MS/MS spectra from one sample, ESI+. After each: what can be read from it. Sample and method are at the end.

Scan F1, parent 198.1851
large (>10%): [55.055 [C4H7+]	57.070 [C4H9+]	69.070 [C5H9+]	71.086 [C5H11+]	74.097 [C4H12N+]	74.931	81.070 [C6H9+]	83.086 [C6H11+]	86.060 [C4H8NO+]	91.054 [C7H7+]	93.070 [C7H9+]	95.086 [C7H11+]	97.065 [C6H9O+]	97.101 [C7H13+]	100.076 [C5H10NO+ (C7H14 lost)]	107.085 [C8H11+ (C4H13NO lost)]	109.101 [C8H13+ (C4H11NO lost)]	111.080 [C7H11O+ (C5H13N lost)]	114.091 [C6H12NO+ (C6H12 lost)]	115.964	121.101 [C9H13+ (C3H11NO lost)]	123.117 [C9H15+ (C3H9NO lost)]	125.096 [C8H13O+ (C4H11N lost)]	135.117 [C10H15+ (C2H9NO lost)]	163.148 [C12H19+ (H2O + NH3 lost)]	181.159 [C12H21O+ (NH3 lost)]	198.185 [C12H24NO+ precursor]]
small (<10%): [67.055 [C5H7+]	72.081 [C4H10N+]	85.065 [C5H9O+]	128.107 [C7H14NO+ (C5H10 lost)]	139.148 [C10H19+ (C2H5NO lost)]	151.979	156.175 [C10H22N+ (C2H2O lost)]	164.151	188.787]
-> The ion is C12H24NO+. Observed at 257 s.
Chance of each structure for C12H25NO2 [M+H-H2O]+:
  7% 3-hydroxydodecanamide, CCCCCCCCCC(O)CC(N)=O
  3% CCCCCCC(O)CCCCC(N)=O (in silico)
  90% other

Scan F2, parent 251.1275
large (>10%): [57.034 [C3H5O+]	117.055 [C5H9O3+]]
small (<10%): [57.994	61.029	81.070	135.080	145.928	209.117 [C12H17O3+ (C2H2O lost)]]
-> The ion is C14H19O4+. Observed at 274 s.
Chance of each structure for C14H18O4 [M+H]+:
  10% (2-benzyl-2-methyl-1,3-dioxolan-4-yl)methyl acetate, CC(=O)OCC1COC(C)(Cc2ccccc2)O1
  7% [2-(1-phenylethyl)-1,3-dioxolan-4-yl]methyl acetate, CC(=O)OCC1COC(C(C)c2ccccc2)O1
  83% other

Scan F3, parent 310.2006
large (>10%): [85.028 [C4H5O2+]	121.101 [C9H13+]	156.011	156.076	310.201 [C17H28NO4+ precursor]]
small (<10%): [54.002	60.081	79.054	80.948	93.070	107.049	108.044 [C6H6NO+]	126.070	144.101	194.917	245.103	298.906]
-> The ion is C17H28NO4+. Likely class: Fatty Acyls. Observed at 231 s.

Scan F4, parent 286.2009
large (>10%): [85.028 [C4H5O2+]	227.127 [C12H19O4+ (C3H9N lost)]	286.201 [C15H28NO4+ precursor]]
small (<10%): [55.055	60.081 [C3H10N+]	86.032	97.101 [C7H13+]	125.096	144.102	222.899	240.910]
-> The ion is C15H28NO4+. Observed at 203 s.

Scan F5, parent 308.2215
large (>10%): [290.211 [C18H28NO2+ (H2O lost)]	308.221 [C18H30NO3+ precursor]]
small (<10%): [122.060	179.131	243.741	262.216 [C17H28NO+ (CH2O2 lost)]	286.130	291.215]
-> Ion C18H30NO3+, likely [M+H]+ of C18H29NO3; structure open. Observed at 236 s.
Chance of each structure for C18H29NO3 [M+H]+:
  6% 1-hydroxy-12-(5-hydroxy-6-methylpyridin-2-yl)dodecan-6-one, Cc1nc(CCCCCCC(=O)CCCCCO)ccc1O
  4% 12-(4-hydroxyanilino)dodecanoic acid, O=C(O)CCCCCCCCCCCNc1ccc(O)cc1
  3% O=C(O)CC1(CN2CC3(CCCCC3)CC2=O)CCCCC1
  87% other

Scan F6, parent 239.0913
large (>10%): [179.070 [C10H11O3+ (C2H4O2 lost)]	193.086 [C11H13O3+ (CH2O2 lost)]	239.091 [C12H15O5+ precursor]]
small (<10%): [65.936	66.929	160.811	166.055	175.075 [C11H11O2+ (CH2O2 + H2O lost)]	196.232]
-> Ion C12H15O5+, likely [M+H]+ of C12H14O5; structure open. Observed at 228 s.
Chance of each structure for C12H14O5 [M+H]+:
  7% 3-(4-methoxyphenyl)pentanedioic acid, COc1ccc(C(CC(=O)O)CC(=O)O)cc1
  5% COc1cc(CCC(=O)O)cc2c1OCCO2
  88% other

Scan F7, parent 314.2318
large (>10%): [60.081 [C3H10N+]	85.028 [C4H5O2+]	314.232 [C17H32NO4+ precursor]]
small (<10%): [69.070	89.916	102.867	102.993	186.238	239.068	255.159]
-> Lipid: CAR 10:1 (C17H31NO4, [M+H]+). Double-bond position and branching are not determined. Observed at 261 s.

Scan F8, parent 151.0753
large (>10%): [95.085 [C7H11+ (C2O2 lost)]	123.080 [C8H11O+ (CO lost)]	151.075 [C9H11O2+ precursor]]
small (<10%): [55.055 [C4H7+ (C5H4O2 lost)]	67.055 [C5H7+ (C4H4O2 lost)]	69.034 [C4H5O+ (C5H6O lost)]	81.070 [C6H9+ (C3H2O2 lost)]	86.115	86.121	93.070 [C7H9+ (C2H2O2 lost)]	100.024	105.070 [C8H9+ (CH2O2 lost)]	108.057	128.019]
-> Ion C9H11O2+, likely [M+H]+ of C9H10O2; structure open. Observed at 256 s.
Chance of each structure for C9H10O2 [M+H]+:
  12% 2-Ethyl-4-(2-furanyl)-2-propenal, CCC(C=O)=Cc1ccco1
  6% 2-methyl-3-(3-methylfuran-2-yl)prop-2-enal, CC(C=O)=Cc1occc1C
  82% other

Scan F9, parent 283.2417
large (>10%): [159.117 [C12H15+]	187.148 [C14H19+ (C7H12 lost)]	201.163 [C15H21+ (C6H10 lost)]	283.242 [C21H31+ precursor]]
small (<10%): [67.055 [C5H7+]	81.070 [C6H9+]	95.085 [C7H11+]	97.101 [C7H13+]	102.890	133.102 [C10H13+]	139.954	145.101 [C11H13+]	147.117 [C11H15+]	156.910	161.133 [C12H17+]	173.132 [C13H17+]	227.179 [C17H23+ (C4H8 lost)]	232.292]
-> The ion is C21H31+. Observed at 266 s.

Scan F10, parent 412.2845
large (>10%): [76.039 [C2H6NO2+]	81.070 [C6H9+]	93.070 [C7H9+]	95.085 [C7H11+]	105.070 [C8H9+]	107.085 [C8H11+]	109.101 [C8H13+]	119.085 [C9H11+]	131.085 [C10H11+]	133.101 [C10H13+]	145.101 [C11H13+]	147.116 [C11H15+]	157.101 [C12H13+]	158.081 [C7H12NO3+]	159.116 [C12H15+]	171.117 [C13H15+]	183.117 [C14H15+]	185.133 [C14H17+]	197.132 [C15H17+]	199.148 [C15H19+]	209.132 [C16H17+]	211.148 [C16H19+]	213.163 [C16H21+]	223.148 [C17H19+]	225.164 [C17H21+]	227.143 [C16H19O+]	227.179 [C17H23+]	237.163 [C18H21+]	241.194 [C18H25+]	319.242 [C24H31+ (C2H7NO3 lost)]	337.252 [C24H33O+ (C2H5NO2 lost)]	338.256	412.284 [C26H38NO3+ precursor]]
small (<10%): [121.101 [C9H13+]	173.132 [C13H17+]	175.148 [C13H19+]]
-> The ion is C26H38NO3+. Observed at 268 s.

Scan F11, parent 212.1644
large (>10%): [67.055 [C5H7+]	69.070 [C5H9+]	81.070 [C6H9+]	83.086 [C6H11+]	93.070 [C7H9+]	95.085 [C7H11+]	97.065 [C6H9O+]	107.085 [C8H11+]	109.101 [C8H13+]	111.080 [C7H11O+]	121.101 [C9H13+ (C3H9NO2 lost)]	149.132 [C11H17+ (CH5NO2 lost)]	159.117 [C12H15+ (2 H2O + NH3 lost)]	166.159 [C11H20N+ (CH2O2 lost)]	167.143 [C11H19O+ (CH3NO lost)]	184.169	194.117	212.165 [C12H22NO2+ precursor]]
small (<10%): [55.055 [C4H7+]	57.070 [C4H9+]	71.049 [C4H7O+]	79.054 [C6H7+]	86.060	88.075 [C4H10NO+]	91.054 [C7H7+]	96.081 [C6H10N+]	100.075	110.097 [C7H12N+]	114.091 [C6H12NO+ (C6H10O lost)]	123.117 [C9H15+ (C3H7NO2 lost)]	124.112 [C8H14N+ (C4H8O2 lost)]	128.106	147.944	150.135	167.163	194.154]
-> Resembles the [M+H-H2O]+ spectrum of Dodecanedioic acid (O=C(O)CCCCCCCCCCC(=O)O, m/z 213.1485); the precursor differs by +HN -O. Ion formula C12H22NO2+. The link is tentative. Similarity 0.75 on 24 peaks. Observed at 236 s.

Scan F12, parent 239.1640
large (>10%): [109.101 [C8H13+]	211.169 [C13H23O2+ (CO lost)]	239.164 [C14H23O3+ precursor]]
small (<10%): [84.959	95.085 [C7H11+]	97.065 [C6H9O+]	197.153 [C12H21O2+ (C2H2O lost)]	223.877]
-> The ion is C14H23O3+. Observed at 252 s.

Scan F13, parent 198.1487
large (>10%): [69.070 [C5H9+]	74.097 [C4H12N+]	74.931	81.070 [C6H9+]	91.054 [C7H7+]	93.070 [C7H9+]	97.065 [C6H9O+]	100.076 [C5H10NO+ (C6H10O lost)]	107.085 [C8H11+ (C3H9NO2 lost)]	115.964	135.117 [C10H15+ (CH5NO2 lost)]	152.143 [C10H18N+ (CH2O2 lost)]	153.127 [C10H17O+ (CH3NO lost)]	163.112 [C11H15O+ (H2O + NH3 lost)]	198.149 [C11H20NO2+ precursor]]
small (<10%): [67.055 [C5H7+]	79.054 [C6H7+]	83.086 [C6H11+]	86.060 [C4H8NO+]	111.080 [C7H11O+ (C4H9NO lost)]	111.117 [C8H15+ (C3H5NO2 lost)]	113.964	133.968	170.154 [C10H20NO+ (CO lost)]	180.137	184.053]
-> The ion is C11H20NO2+. Observed at 212 s.
Chance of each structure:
  9% azacyclododecane-2,12-dione, O=C1CCCCCCCCCC(=O)N1 as [M+H]+
  3% 11-amino-11-oxoundecanoic acid, NC(=O)CCCCCCCCCC(=O)O as [M+H-H2O]+ (in silico)
  88% other

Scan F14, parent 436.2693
large (>10%): [290.211 [C18H28NO2+]	291.214	418.260 [C24H36NO5+ (H2O lost)]	436.269 [C24H38NO6+ precursor]]
small (<10%): [59.064	262.217 [C17H28NO+]	272.199	302.873]
-> Ion C24H38NO6+, likely [M+H]+ of C24H37NO6; structure open. Observed at 242 s.

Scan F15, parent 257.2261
large (>10%): [81.070 [C6H9+]	95.085 [C7H11+]	109.101 [C8H13+]	121.101 [C9H13+]	135.116 [C10H15+]	147.117 [C11H15+]	149.132 [C11H17+]	161.133 [C12H17+ (C7H12 lost)]	175.148 [C13H19+ (C6H10 lost)]	257.226 [C19H29+ precursor]]
small (<10%): [55.055 [C4H7+]	66.983	67.054 [C5H7+]	69.070 [C5H9+]	83.085 [C6H11+]	89.940	93.070 [C7H9+]	94.856	105.070 [C8H9+]	107.085 [C8H11+]	123.116 [C9H15+]	133.102 [C10H13+]	140.068	148.120	162.136	189.163 [C14H21+ (C5H8 lost)]	197.785	201.163 [C15H21+ (C4H8 lost)]]
-> The ion is C19H29+. Observed at 268 s.

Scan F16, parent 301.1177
large (>10%): [69.034 [C4H5O+]	109.101 [C8H13+]	112.099	129.054 [C6H9O3+]	227.118 [C14H15N2O+ (C2H2O3 lost)]	241.097 [C14H13N2O2+ (C2H4O2 lost)]	255.113 [C15H15N2O2+ (CH2O2 lost)]	256.094]
small (<10%): [57.034	67.054 [C5H7+]	70.065 [C4H8N+]	72.937	77.085	81.034 [C5H5O+]	84.068	90.947	97.076	117.145	173.117	214.087 [C13H12NO2+ (C3H5NO2 lost)]	227.081 [C13H11N2O2+ (C3H6O2 lost)]	228.102 [C14H14NO2+ (C2H3NO2 lost)]	256.111	256.119	257.126	283.107 [C16H15N2O3+ (H2O lost)]	301.117 [C16H17N2O4+ precursor]]
-> Ion C16H17N2O4+, likely [M+H]+ of C16H16N2O4; structure open. Observed at 196 s.
Chance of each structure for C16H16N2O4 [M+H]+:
  6% CCc1cc(=O)n(C)c2c1C(=O)C1=C(NC(O)C=C1C)C2=O
  5% COc1ccc2[nH]c3c(c2c1)CCN1C(=O)CCC31C(=O)O
  89% other

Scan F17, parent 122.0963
large (>10%): [79.018	81.070 [C6H9+ (C2H3N lost)]	122.096 [C8H12N+ precursor]]
small (<10%): [55.055	56.965	57.070	67.055 [C5H7+ (C3H5N lost)]	70.013	72.937	79.054 [C6H7+ (C2H5N lost)]	88.023	90.948	93.070 [C7H9+ (CH3N lost)]	94.073	95.085 [C7H11+ (HCN lost)]	97.008	100.024	116.966]
-> The ion is C8H12N+. Observed at 224 s.

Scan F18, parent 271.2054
large (>10%): [95.085 [C7H11+]	97.065 [C6H9O+]	135.116 [C10H15+]	161.132 [C12H17+]	213.163	253.194 [C19H25+ (H2O lost)]	271.205 [C19H27O+ precursor]]
small (<10%): [84.960	100.008	109.101 [C8H13+]	119.086 [C9H11+]	131.086 [C10H11+]	147.117 [C11H15+]	154.824	159.117 [C12H15+]	189.127 [C13H17O+ (C6H10 lost)]	192.911	197.133 [C15H17+ (C4H10O lost)]]
-> The ion is C19H27O+. Likely class: Steroids and steroid derivatives. Observed at 253 s.

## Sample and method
Source: Homo sapiens
Instrument: Q Exactive
Run details: method: C18 positive mode Q Exactive; clinical group: sleep deprivation; extract: methanol-water (4:1); material: blood plasma; time: Visit1; sampling clock time: 11:15
Data set: ONR Primary - Human-Plasma
Keywords: GNPS, metabolomics, sleep, humans
Accession: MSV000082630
